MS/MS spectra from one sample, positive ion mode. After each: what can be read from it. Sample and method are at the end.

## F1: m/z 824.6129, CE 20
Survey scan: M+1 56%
50-100% | 683.5958 [C45H79O4+]
10-50% | 684.6047 [C41H83NO4P+]
0-10% | 406.3603 684.5631 685.6013 685.6295 824.6165 [C47H87NO8P+ (precursor)]
Annotation?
[M+H]+ of PE 42:4, C47H86NO8P (rule-based lipid annotation). Only the total of carbons and double bonds is known. tR 320 s.

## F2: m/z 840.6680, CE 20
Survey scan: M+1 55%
50-100% | 383.3663 [C28H47+]
10-50% | 147.1214 175.1468 [C13H19+] 384.3718 698.6092 [C45H80NO4+]
0-10% | 133.1033 149.1343 161.1348 189.1695 219.2130 [C16H27+] 257.2219 273.2574 [C20H33+] 384.3390 388.2603 697.6216 699.6036 [C49H79O2+]
Annotation?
Ion formula C52H90NO7+; adduct and structure open. Likely class: Steroids and steroid derivatives. Confidence 0.94. tR 329 s.

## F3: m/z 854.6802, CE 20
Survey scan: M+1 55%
50-100% | 397.3820 [C29H49+]
10-50% | 398.3832
0-10% | 109.0938 109.1021 [C8H13+] 135.1208 147.1166 149.1344 161.1361 175.1496 [C13H19+] 243.2141 247.2340 257.2211 315.3162 398.4034 [C25H52NO2+] 399.3902
What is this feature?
C53H92NO7+; most likely C53H88O7 as [M+NH4]+. No structure assigned. Likely class: Steroids and steroid derivatives. Confidence 0.92. tR 337 s.
Possible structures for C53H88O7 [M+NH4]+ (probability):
CCCCCC=CCC=CCC=CCCCCC(=O)OCC1OC(OC2CCC3(C)C(=CCC4C3CCC3(C)C(C(C)CCC(CC)C(C)C)CCC43)C2)C(O)C(O)C1O (in silico), p=15%
something else, p=85%

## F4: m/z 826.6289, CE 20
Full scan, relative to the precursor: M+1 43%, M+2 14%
50-100% | 685.6152 [C45H81O4+] 686.6132
10-50% | 687.6052 [C41H84O5P+]
0-10% | 576.5964 648.6024 649.6366 666.6033 687.6493 826.6301 [C47H89NO8P+ (precursor)]
Identity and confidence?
PE 42:3, C47H88NO8P, [M+H]+; phosphatidylethanolamine by its class-specific fragments. tR 334 s.

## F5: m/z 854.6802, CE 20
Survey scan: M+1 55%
50-100% | 397.3797 [C29H49+]
10-50% | 398.3882
0-10% | 184.0729 203.1824 257.2262 287.2704 [C21H35+] 369.2455 398.3739
What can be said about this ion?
C53H92NO7+; most likely C53H88O7 as [M+NH4]+. No structure assigned. Likely class: Steroids and steroid derivatives. Confidence 0.90. tR 337 s.
Possible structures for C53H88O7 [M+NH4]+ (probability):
CCCCCC=CCC=CCC=CCCCCC(=O)OCC1OC(OC2CCC3(C)C(=CCC4C3CCC3(C)C(C(C)CCC(CC)C(C)C)CCC43)C2)C(O)C(O)C1O (in silico), p=15%
something else, p=85%

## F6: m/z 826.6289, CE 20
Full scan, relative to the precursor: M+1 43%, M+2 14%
50-100% | 685.6094 [C45H81O4+] 686.6091 [C44H80NO4+]
0-10% | 349.3408 370.6867 687.6407
Identity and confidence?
[M+H]+ of PE 42:3, C47H88NO8P (rule-based lipid annotation). tR 333 s.

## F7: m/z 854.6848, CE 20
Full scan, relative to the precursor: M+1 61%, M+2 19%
50-100% | 397.3823 [C29H49+]
10-50% | 398.3849
0-10% | 135.1166 [C10H15+] 147.1165 [C11H15+] 147.1255 149.1364 161.1349 175.1556 243.2122 [C18H27+] 287.2792 854.6851 [C53H92NO7+ (precursor)]
Identity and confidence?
C53H92NO7+; most likely C53H88O7 as [M+NH4]+. No structure assigned. Likely class: Steroids and steroid derivatives. Confidence 0.91. tR 338 s.
Possible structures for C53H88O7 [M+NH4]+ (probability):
CCCCCC=CCC=CCC=CCCCCC(=O)OCC1OC(OC2CCC3(C)C(=CCC4C3CCC3(C)C(C(C)CCC(CC)C(C)C)CCC43)C2)C(O)C(O)C1O (in silico), p=15%
something else, p=85%

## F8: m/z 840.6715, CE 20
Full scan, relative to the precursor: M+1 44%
50-100% | 383.3675 [C28H47+]
10-50% | 161.1345 203.1712 384.3711 698.6031 [C45H80NO4+]
0-10% | 133.1001 [C10H13+] 135.1193 163.1524 175.1483 175.1589 184.0773 [C12H10NO+] 243.2167 299.2776 405.2624 698.6520 712.6534
Identity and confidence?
C52H90NO7+; most likely C52H86O7 as [M+NH4]+. No structure assigned. Likely class: Steroids and steroid derivatives. Confidence 0.84. tR 333 s.
Possible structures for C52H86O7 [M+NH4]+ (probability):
CCCCCC=CCC=CCC=CCCCCC(=O)OCC1OC(OC2CCC3(C)C(=CCC4C3CCC3(C)C(C(C)CCC(C)C(C)C)CCC43)C2)C(O)C(O)C1O (in silico), p=20%
something else, p=80%

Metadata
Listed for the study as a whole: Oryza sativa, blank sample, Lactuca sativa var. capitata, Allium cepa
Mass spectrometer: Waters Xevo G2 Q-Tof
Sample: tissue: leaf, stem; organism: Eutrema japonicum
Study: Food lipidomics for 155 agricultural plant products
